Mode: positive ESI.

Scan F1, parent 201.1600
MAJOR (25-100%):
201.160 [precursor],114.091 [C6H12NO+ loss of C4H9NO]
MODERATE (5-25%):
142.123 [C8H16NO+ loss of C2H5NO],131.974,183.150 [C10H19N2O+ loss of H2O],155.975,159.970,183.113,177.957,128.107 [C7H14NO+ loss of C3H7NO]
MINOR (0-5%):
149.985,177.980,112.076 [C6H10NO+ loss of C4H11NO],86.097 [C5H12N+],123.092 [C7H11N2+ loss of C3H10O2],113.964,141.958,141.091
Result: Ion C10H21N2O2+, likely [M+H]+ of C10H20N2O2; structure open. Confidence 0.94. tR 0.7 min.

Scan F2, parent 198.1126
MAJOR (25-100%):
198.112 [precursor],180.102 [C10H14NO2+ loss of H2O],138.091 [C8H12NO+ loss of C2H4O2],152.107 [C9H14NO+ loss of CH2O2]
MODERATE (5-25%):
108.081 [C7H10N+ loss of C3H6O3],134.096 [C9H12N+ loss of CH2O2 + H2O],174.992,181.026,193.002,111.044 [C6H7O2+ loss of C4H9NO],181.086 [C10H13O3+ loss of NH3],135.081 [C9H11O+ loss of CH5NO2],178.086,110.097 [C7H12N+ loss of C3H4O3],163.076 [C10H11O2+ loss of H2O + NH3],162.092 [C10H12NO+ loss of 2 H2O],196.097,154.087 [C8H12NO2+ loss of C2H4O]
Result: The ion is C10H16NO3+. Confidence 0.99. tR 0.7 min.

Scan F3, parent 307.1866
MAJOR (25-100%):
223.145 [C12H19N2O2+ loss of CH8O4],126.091 [C7H12NO+],84.081 [C5H10N+]
MODERATE (5-25%):
307.187 [precursor],289.176 [C13H25N2O5+ loss of H2O],253.155 [C13H21N2O3+ loss of 3 H2O],271.165 [C13H23N2O4+ loss of 2 H2O],164.107 [C10H14NO+],128.107 [C7H14NO+],235.144 [C13H19N2O2+ loss of H8O4],145.134 [C7H17N2O+],203.002
MINOR (0-5%):
176.107,86.097,221.010,81.034,194.117,159.030
Result: Ion C13H27N2O6+, likely [M+H]+ of C13H26N2O6; structure open. Class: Organooxygen compounds. Confidence 1.00. tR 0.7 min.
Structure candidates for C13H26N2O6 [M+H]+, most likely first: CC(=O)NCCCCCNCC(=O)C(O)C(O)C(O)CO (in silico) (18%); CC(=O)NCCCCCNCC1(O)OC(CO)C(O)C1O (in silico) (3%); something else (79%)

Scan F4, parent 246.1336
MAJOR (25-100%):
200.128 [C10H18NO3+ loss of CH2O2],246.133 [precursor],182.118 [C10H16NO2+ loss of CH2O2 + H2O]
MODERATE (5-25%):
228.124 [C11H18NO4+ loss of H2O],100.076 [C5H10NO+],101.079
MINOR (0-5%):
128.071 [C6H10NO2+],118.086,164.107,205.039,187.028,122.096,111.044,127.063,166.086,154.123,145.073,110.060
Result: Ion C11H20NO5+, likely [M+H]+ of C11H19NO5; structure open. Class: Carboxylic acids and derivatives. Confidence 0.95. tR 0.7 min.

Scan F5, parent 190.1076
MAJOR (25-100%):
190.107 [precursor],88.076 [C4H10NO+],172.097 [C8H14NO3+ loss of H2O],154.086 [C8H12NO2+ loss of 2 H2O],144.102 [C7H14NO2+ loss of CH2O2],112.076 [C6H10NO+ loss of C2H6O3]
MODERATE (5-25%):
130.050 [C5H8NO3+ loss of C3H8O],86.060 [C4H8NO+],130.086 [C6H12NO2+ loss of C2H4O2],98.060 [C5H8NO+ loss of C3H8O3],142.087 [C7H12NO2+ loss of CH4O2],126.091 [C7H12NO+ loss of CH2O2 + H2O],110.060 [C6H8NO+ loss of C2H8O3],96.081 [C6H10N+ loss of C2H6O4],111.044 [C6H7O2+ loss of C2H9NO2],84.045 [C4H6NO+],100.076 [C5H10NO+ loss of C3H6O3],102.055 [C4H8NO2+ loss of C4H8O2]
Result: The ion is C8H16NO4+. Confidence 0.99. tR 0.6 min.

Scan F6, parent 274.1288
MAJOR (25-100%):
274.128 [precursor],238.107 [C12H16NO4+ loss of 2 H2O],130.050 [C5H8NO3+],210.113 [C11H16NO3+ loss of CH2O2 + H2O],256.118 [C12H18NO5+ loss of H2O],238.071,128.071 [C6H10NO2+],97.029 [C5H5O2+],127.063
MODERATE (5-25%):
205.039,146.081 [C6H12NO3+],145.074,111.044 [C6H7O2+],192.102 [C11H14NO2+ loss of CH6O4],256.082,226.071 [C10H12NO5+ loss of C2H8O],187.028,192.066 [C10H10NO3+ loss of C2H10O3]
Result: Ion formula probably C12H20NO6+. Confidence 0.70. tR 0.6 min.

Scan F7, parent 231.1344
MAJOR (25-100%):
213.124 [C10H17N2O3+ loss of H2O],123.092 [C7H11N2+],231.134 [precursor]
MODERATE (5-25%):
195.113 [C10H15N2O2+ loss of 2 H2O],153.102 [C8H13N2O+ loss of C2H6O3]
MINOR (0-5%):
203.022,149.107,136.100,135.092,159.033,165.103,177.103,221.034,97.076,91.039,141.022,183.113,152.095
Result: Ion C10H19N2O4+, likely [M+H]+ of C10H18N2O4; structure open. Confidence 0.85. tR 0.7 min.

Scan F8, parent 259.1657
MAJOR (25-100%):
259.165 [precursor],114.092 [C6H12NO+]
MODERATE (5-25%):
182.118 [C10H16NO2+ loss of C2H7NO2],241.155 [C12H21N2O3+ loss of H2O],84.081 [C5H10N+],213.124 [C10H17N2O3+ loss of C2H6O],199.145 [C10H19N2O2+ loss of C2H4O2],126.091 [C7H12NO+],97.076 [C5H9N2+]
MINOR (0-5%):
200.128 [C10H18NO3+ loss of C2H5NO],131.118 [C6H15N2O+],140.071 [C7H10NO2+],128.071 [C6H10NO2+],172.097 [C8H14NO3+ loss of C4H9NO],213.160,195.113,241.118,164.107
Result: Ion C12H23N2O4+, likely [M+H]+ of C12H22N2O4; structure open. Confidence 0.95. tR 0.7 min.
Structure candidates for C12H22N2O4 [M+H]+, most likely first: CC(=O)NCCCCNC(=O)CCCCC(=O)O (in silico) (15%); something else (85%)

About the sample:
Source: Serratia plymuthica
Mass spectrometer: Q-Exactive
Preparation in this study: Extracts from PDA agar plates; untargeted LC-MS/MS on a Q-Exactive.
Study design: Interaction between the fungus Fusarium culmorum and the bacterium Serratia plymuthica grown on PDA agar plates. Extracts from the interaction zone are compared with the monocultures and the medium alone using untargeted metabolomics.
Treatment: monoculture
Medium: PDA agar
Title: Fusarium - Serratia Interaction
Keywords: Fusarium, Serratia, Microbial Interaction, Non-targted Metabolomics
